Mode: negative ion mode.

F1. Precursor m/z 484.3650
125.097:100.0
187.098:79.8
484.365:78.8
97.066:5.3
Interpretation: Formula only (level 4): ion C27H50NO6-; adduct uncertain. Energy setting: 27.5.
Annotated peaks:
484.365 C27H50NO6- precursor
187.098 C9H15O4-
125.097 C8H13O-
97.066 C6H9O-

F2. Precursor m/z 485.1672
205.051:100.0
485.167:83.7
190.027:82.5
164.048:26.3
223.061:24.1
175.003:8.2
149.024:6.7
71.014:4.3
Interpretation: C22H29O12-; most likely C22H30O12 as [M-H]-. No structure assigned. Energy setting: 27.5.
Annotated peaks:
485.167 C22H29O12- precursor
223.061 C11H11O5-
205.051 C11H9O4-
190.027 C10H6O4-•
164.048 C9H8O3-•
149.024 C8H5O3-
71.014 C3H3O2-

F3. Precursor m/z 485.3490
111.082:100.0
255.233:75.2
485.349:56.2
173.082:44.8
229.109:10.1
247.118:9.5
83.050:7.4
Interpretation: The ion is C27H49O7-. Likely class: Glycerolipids. Energy setting: 27.5.
Annotated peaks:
485.349 C27H49O7- precursor
255.233 C16H31O2-
247.118 C11H19O6-
229.109 C11H17O5-
173.082 C8H13O4-
111.082 C7H11O-
83.050 C5H7O-

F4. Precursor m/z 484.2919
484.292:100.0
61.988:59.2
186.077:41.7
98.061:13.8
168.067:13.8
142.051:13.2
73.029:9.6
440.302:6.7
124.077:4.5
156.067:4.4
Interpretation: Tentative composition C25H42NO8-. Energy setting: 27.5.
Annotated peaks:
484.292 C25H42NO8- precursor
440.302 C24H42NO6- (loss of CO2)
186.077 C8H12NO4-
168.067 C8H10NO3-
156.067 C7H10NO3-
142.051 C6H8NO3-
124.077 C7H10NO-
98.061 C5H8NO-
73.029 C3H5O2-

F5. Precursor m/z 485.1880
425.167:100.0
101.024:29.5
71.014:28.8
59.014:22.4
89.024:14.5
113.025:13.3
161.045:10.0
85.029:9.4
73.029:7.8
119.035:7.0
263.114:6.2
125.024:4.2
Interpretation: The ion is C19H33O14-. Energy setting: 27.5.
Annotated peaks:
425.167 C17H29O12- (loss of C2H4O2)
263.114 C11H19O7-
161.045 C6H9O5-
125.024 C6H5O3-
119.035 C4H7O4-
113.025 C5H5O3-
101.024 C4H5O3-
89.024 C3H5O3-
85.029 C4H5O2-
73.029 C3H5O2-
71.014 C3H3O2-
59.014 C2H3O2-

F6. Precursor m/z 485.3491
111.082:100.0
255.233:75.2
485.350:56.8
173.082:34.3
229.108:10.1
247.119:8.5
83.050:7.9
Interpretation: The ion is C27H49O7-. Likely class: Glycerolipids. Energy setting: 27.5.
Annotated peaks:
485.350 C27H49O7- precursor
255.233 C16H31O2-
247.119 C11H19O6-
229.108 C11H17O5-
173.082 C8H13O4-
111.082 C7H11O-
83.050 C5H7O-

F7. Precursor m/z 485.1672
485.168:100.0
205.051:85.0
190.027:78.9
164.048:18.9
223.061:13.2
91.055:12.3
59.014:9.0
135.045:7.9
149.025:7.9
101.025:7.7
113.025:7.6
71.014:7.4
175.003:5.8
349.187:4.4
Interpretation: C22H29O12-; most likely C22H30O12 as [M-H]-. No structure assigned. Energy setting: 27.5.
Annotated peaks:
485.168 C22H29O12- precursor
223.061 C11H11O5-
205.051 C11H9O4-
190.027 C10H6O4-•
164.048 C9H8O3-•
149.025 C8H5O3-
135.045 C8H7O2-
113.025 C5H5O3-
101.025 C4H5O3-
91.055 C7H7-
71.014 C3H3O2-
59.014 C2H3O2-

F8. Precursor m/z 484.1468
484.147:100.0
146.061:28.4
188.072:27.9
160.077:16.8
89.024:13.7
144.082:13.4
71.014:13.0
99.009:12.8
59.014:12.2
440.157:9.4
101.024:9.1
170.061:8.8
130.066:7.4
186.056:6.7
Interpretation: C21H26NO12-; most likely C21H27NO12 as [M-H]-. No structure assigned. Energy setting: 27.5.
Annotated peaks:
484.147 C21H26NO12- precursor
440.157 C20H26NO10- (loss of CO2)
188.072 C11H10NO2-
186.056 C11H8NO2-
170.061 C11H8NO-
160.077 C10H10NO-
146.061 C9H8NO-
144.082 C10H10N-
130.066 C9H8N-
101.024 C4H5O3-
99.009 C4H3O3-
89.024 C3H5O3-
71.014 C3H3O2-
59.014 C2H3O2-

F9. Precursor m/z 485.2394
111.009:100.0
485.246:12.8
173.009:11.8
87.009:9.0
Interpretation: C24H37O10-; most likely C24H38O10 as [M-H]-. No structure assigned. Likely class: Carboxylic acids and derivatives. Energy setting: 27.5.
Annotated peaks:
173.009 C6H5O6-
111.009 C5H3O3-
87.009 C3H3O3-

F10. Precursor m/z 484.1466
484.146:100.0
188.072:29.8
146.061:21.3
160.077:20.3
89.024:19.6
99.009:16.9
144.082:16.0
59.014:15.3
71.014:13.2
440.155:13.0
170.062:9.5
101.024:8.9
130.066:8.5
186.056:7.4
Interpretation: The ion is C21H26NO12-. Energy setting: 27.5.
Annotated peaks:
484.146 C21H26NO12- precursor
440.155 C20H26NO10- (loss of CO2)
188.072 C11H10NO2-
186.056 C11H8NO2-
170.062 C11H8NO-
160.077 C10H10NO-
146.061 C9H8NO-
144.082 C10H10N-
130.066 C9H8N-
101.024 C4H5O3-
99.009 C4H3O3-
89.024 C3H5O3-
71.014 C3H3O2-
59.014 C2H3O2-

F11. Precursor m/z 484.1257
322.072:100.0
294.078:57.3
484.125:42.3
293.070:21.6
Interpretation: C24H22NO10-; most likely C24H23NO10 as [M-H]-. No structure assigned. Energy setting: 27.5.
Annotated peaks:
484.125 C24H22NO10- precursor
322.072 C18H12NO5-
294.078 C17H12NO4-
293.070 C17H11NO4-•

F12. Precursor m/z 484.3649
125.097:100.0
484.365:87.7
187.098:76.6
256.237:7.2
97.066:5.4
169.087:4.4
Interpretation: The ion is best explained as C27H50NO6-. Energy setting: 27.5.
Annotated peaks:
484.365 C27H50NO6- precursor
187.098 C9H15O4-
169.087 C9H13O3-
125.097 C8H13O-
97.066 C6H9O-

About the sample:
Organism listed for the study: Coptis chinensis
MS platform: Q Exactive
Dataset: Reference metabolome of Coptis chinensis, several tissues, redundant spectra removed
